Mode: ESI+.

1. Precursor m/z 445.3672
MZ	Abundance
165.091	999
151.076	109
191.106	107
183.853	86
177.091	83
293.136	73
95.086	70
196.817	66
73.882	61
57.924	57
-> Composition C29H49O3+; not identified further. Observed at 8.2 min.
Fragment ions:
- m/z 95.086 C7H11+
- m/z 151.076 C9H11O2+
- m/z 165.091 C10H13O2+
- m/z 177.091 C11H13O2+
- m/z 191.106 C12H15O2+

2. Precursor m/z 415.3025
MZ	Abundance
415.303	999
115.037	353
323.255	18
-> Composition C21H44NaO6+; not identified further. Observed at 6.4 min.
Fragment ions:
- m/z 115.037 C3H8NaO3+
- m/z 323.255 C18H36NaO3+ (C3H8O3 lost)
- m/z 415.303 C21H44NaO6+ (precursor)

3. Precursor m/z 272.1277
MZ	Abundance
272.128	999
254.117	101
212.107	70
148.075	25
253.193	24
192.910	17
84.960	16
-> Composition C16H18NO3+; not identified further. Observed at 4.5 min.
Ranked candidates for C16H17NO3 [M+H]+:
- 0.17 O=C(O)CCC1=C2c3ccccc3CCN2C(=O)CC1
- 0.06 CN1CC23c4c5cccc4OC2C(=O)CCC3(O)C1C5
- 0.04 Normorphine, Oc1ccc2c3c1OC1C(O)C=CC4C(C2)NCCC341
- 0.73 not listed
Fragment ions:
- m/z 212.107 C14H14NO+ (C2H4O2 lost)
- m/z 254.117 C16H16NO2+ (H2O lost)
- m/z 272.128 C16H18NO3+ (precursor)

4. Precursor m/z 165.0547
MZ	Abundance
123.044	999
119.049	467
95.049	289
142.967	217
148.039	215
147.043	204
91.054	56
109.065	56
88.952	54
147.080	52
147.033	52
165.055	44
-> Composition C9H9O3+; not identified further. Observed at 0.4 min.
Fragment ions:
- m/z 91.054 C7H7+ (C2H2O3 lost)
- m/z 95.049 C6H7O+ (C3H2O2 lost)
- m/z 109.065 C7H9O+ (C2O2 lost)
- m/z 119.049 C8H7O+ (CH2O2 lost)
- m/z 123.044 C7H7O2+ (C2H2O lost)
- m/z 165.055 C9H9O3+ (precursor)

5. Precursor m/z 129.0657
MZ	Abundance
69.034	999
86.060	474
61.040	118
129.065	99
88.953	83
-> Composition C5H9N2O2+; not identified further. May be an in-source fragment. Observed at 4.0 min.
Fragment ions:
- m/z 69.034 C4H5O+ (CH4N2O lost)
- m/z 86.060 C4H8NO+ (HNCO lost)
- m/z 129.065 C5H9N2O2+ (precursor)

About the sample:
Source: Rattus
Instrument: Q Exactive
Preparation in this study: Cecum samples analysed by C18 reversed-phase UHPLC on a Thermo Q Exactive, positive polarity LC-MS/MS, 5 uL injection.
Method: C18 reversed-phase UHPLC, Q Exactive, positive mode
Material: cecum
Study: SEED - Rat Cecum
Accession: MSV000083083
